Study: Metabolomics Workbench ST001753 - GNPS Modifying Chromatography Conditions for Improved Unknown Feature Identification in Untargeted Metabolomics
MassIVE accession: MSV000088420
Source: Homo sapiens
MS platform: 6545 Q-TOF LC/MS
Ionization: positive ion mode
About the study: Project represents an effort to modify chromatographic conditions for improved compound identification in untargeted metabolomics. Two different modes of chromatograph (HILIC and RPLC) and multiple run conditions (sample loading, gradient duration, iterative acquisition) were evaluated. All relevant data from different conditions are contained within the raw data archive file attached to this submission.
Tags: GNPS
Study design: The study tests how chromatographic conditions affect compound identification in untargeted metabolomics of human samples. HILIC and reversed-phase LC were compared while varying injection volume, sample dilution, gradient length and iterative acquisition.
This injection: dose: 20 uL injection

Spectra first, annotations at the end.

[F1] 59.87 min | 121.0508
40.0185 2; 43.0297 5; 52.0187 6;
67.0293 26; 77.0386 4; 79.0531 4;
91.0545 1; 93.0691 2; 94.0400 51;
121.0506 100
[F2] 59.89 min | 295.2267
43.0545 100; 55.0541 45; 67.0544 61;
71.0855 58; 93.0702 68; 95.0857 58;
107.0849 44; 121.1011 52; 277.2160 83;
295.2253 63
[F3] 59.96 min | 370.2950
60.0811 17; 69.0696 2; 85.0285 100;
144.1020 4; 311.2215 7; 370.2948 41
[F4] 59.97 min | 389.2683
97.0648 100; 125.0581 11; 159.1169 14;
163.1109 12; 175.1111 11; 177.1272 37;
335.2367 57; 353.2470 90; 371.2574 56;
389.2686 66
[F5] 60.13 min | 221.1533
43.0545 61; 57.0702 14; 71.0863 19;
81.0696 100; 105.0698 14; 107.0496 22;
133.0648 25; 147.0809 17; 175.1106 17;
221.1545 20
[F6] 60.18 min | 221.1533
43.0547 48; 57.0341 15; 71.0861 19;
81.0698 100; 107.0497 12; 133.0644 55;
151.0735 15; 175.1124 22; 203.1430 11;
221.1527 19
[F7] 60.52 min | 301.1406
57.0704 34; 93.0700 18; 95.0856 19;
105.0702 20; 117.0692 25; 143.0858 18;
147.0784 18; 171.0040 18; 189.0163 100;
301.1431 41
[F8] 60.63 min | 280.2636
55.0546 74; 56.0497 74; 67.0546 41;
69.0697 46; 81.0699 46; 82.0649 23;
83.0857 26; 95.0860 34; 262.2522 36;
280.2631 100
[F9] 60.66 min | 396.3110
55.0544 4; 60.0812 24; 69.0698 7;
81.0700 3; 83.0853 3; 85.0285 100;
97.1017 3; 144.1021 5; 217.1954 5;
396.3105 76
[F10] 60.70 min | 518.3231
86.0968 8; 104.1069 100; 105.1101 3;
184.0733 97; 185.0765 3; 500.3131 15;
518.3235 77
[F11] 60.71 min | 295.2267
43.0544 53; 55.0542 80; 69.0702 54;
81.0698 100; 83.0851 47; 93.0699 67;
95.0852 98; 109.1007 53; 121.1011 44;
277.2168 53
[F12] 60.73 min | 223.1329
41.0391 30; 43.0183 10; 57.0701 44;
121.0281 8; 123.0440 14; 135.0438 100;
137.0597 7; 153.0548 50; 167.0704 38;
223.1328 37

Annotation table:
F1 (121.0508): Putatively Purine (C5H4N4, [M+H]+): c1ncc2nc[nH]c2n1. Compound class: Organoheterocyclic compounds / Imidazopyrimidines.
Peak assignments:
40.0185 = C2H2N+
52.0187 = C3H2N+
67.0293 = C3H3N2+
94.0400 = C4H4N3+
121.0506 = C5H5N4+ precursor
F2 (295.2267): Composition C18H31O3+; not identified further.
Peak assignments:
43.0545 = C3H7+
55.0541 = C4H7+
67.0544 = C5H7+
71.0855 = C5H11+
93.0702 = C7H9+
95.0857 = C7H11+
107.0849 = C8H11+
121.1011 = C9H13+
277.2160 = C18H29O2+
295.2253 = C18H31O3+ precursor
F3 (370.2950): acylcarnitine; CAR 14:1; C21H39NO4; [M+H]+.
Peak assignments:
60.0811 = C3H10N+
85.0285 = C4H5O2+
144.1020 = C7H14NO2+
311.2215 = C18H31O4+
370.2948 = C21H40NO4+ precursor
F4 (389.2683): Composition C24H37O4+; not identified further. Likely class: Steroids and steroid derivatives.
Peak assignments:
97.0648 = C6H9O+
159.1169 = C12H15+
163.1109 = C11H15O+
175.1111 = C12H15O+
177.1272 = C12H17O+
335.2367 = C24H31O+
353.2470 = C24H33O2+
371.2574 = C24H35O3+
389.2686 = C24H37O4+ precursor
F5 (221.1533): Ion C14H21O2+, likely [M+H]+ of C14H20O2; structure open. Likely class: Organooxygen compounds.
Peak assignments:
43.0545 = C3H7+
57.0702 = C4H9+
71.0863 = C5H11+
81.0696 = C6H9+
105.0698 = C8H9+
107.0496 = C7H7O+
133.0648 = C9H9O+
147.0809 = C10H11O+
175.1106 = C12H15O+
221.1545 = C14H21O2+ precursor
Chance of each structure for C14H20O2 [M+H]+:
1-(4-ethoxyphenyl)-4-methylpentan-1-one, CCOc1ccc(C(=O)CCC(C)C)cc1 (15%)
something else (85%)
F6 (221.1533): Ion C14H21O2+, likely [M+H]+ of C14H20O2; structure open. Likely class: Organooxygen compounds.
Peak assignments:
43.0547 = C3H7+
57.0341 = C3H5O+
71.0861 = C5H11+
81.0698 = C6H9+
107.0497 = C7H7O+
133.0644 = C9H9O+
175.1124 = C12H15O+
203.1430 = C14H19O+
221.1527 = C14H21O2+ precursor
Chance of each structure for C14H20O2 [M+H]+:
1-(4-ethoxyphenyl)-4-methylpentan-1-one, CCOc1ccc(C(=O)CCC(C)C)cc1 (15%)
something else (85%)
F7 (301.1406): Ion C16H22NaO4+, likely [M+Na]+ of C16H22O4; structure open. Likely class: Benzene and substituted derivatives.
Peak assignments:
57.0704 = C4H9+
93.0700 = C7H9+
95.0856 = C7H11+
105.0702 = C8H9+
117.0692 = C9H9+
143.0858 = C11H11+
147.0784 = C8H12NaO+
189.0163 = C8H6NaO4+
301.1431 = C16H22NaO4+ precursor
Chance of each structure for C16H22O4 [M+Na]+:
MEHP, CCCCC(CC)COC(=O)c1ccccc1C(=O)O (30%)
Mono(2-ethylhexyl) terephthalate, CCCCC(CC)COC(=O)c1ccc(C(=O)O)cc1 (8%)
something else (62%)
F8 (280.2636): Composition C18H34NO+; not identified further.
Peak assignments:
55.0546 = C4H7+
56.0497 = C3H6N+
67.0546 = C5H7+
69.0697 = C5H9+
81.0699 = C6H9+
82.0649 = C5H8N+
83.0857 = C6H11+
95.0860 = C7H11+
262.2522 = C18H32N+
280.2631 = C18H34NO+ precursor
F9 (396.3110): CAR 16:2, C23H41NO4, [M+H]+; acylcarnitine by its class-specific fragments.
Peak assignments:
60.0812 = C3H10N+
69.0698 = C5H9+
85.0285 = C4H5O2+
144.1021 = C7H14NO2+
217.1954 = C16H25+
396.3105 = C23H42NO4+ precursor
F10 (518.3231): lysophosphatidylcholine; LPC 18:3; C26H48NO7P; [M+H]+.
Peak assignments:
86.0968 = C5H12N+
104.1069 = C5H14NO+
184.0733 = C5H15NO4P+
500.3131 = C26H47NO6P+
518.3235 = C26H49NO7P+ precursor
F11 (295.2267): Composition C18H31O3+; not identified further.
Peak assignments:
43.0544 = C3H7+
55.0542 = C4H7+
69.0702 = C5H9+
81.0698 = C6H9+
83.0851 = C6H11+
93.0699 = C7H9+
95.0852 = C7H11+
109.1007 = C8H13+
121.1011 = C9H13+
277.2168 = C18H29O2+
F12 (223.1329): Composition C13H19O3+; not identified further.
Peak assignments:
41.0391 = C3H5+
43.0183 = C2H3O+
57.0701 = C4H9+
121.0281 = C7H5O2+
123.0440 = C7H7O2+
135.0438 = C8H7O2+
137.0597 = C8H9O2+
153.0548 = C8H9O3+
167.0704 = C9H11O3+
223.1328 = C13H19O3+ precursor
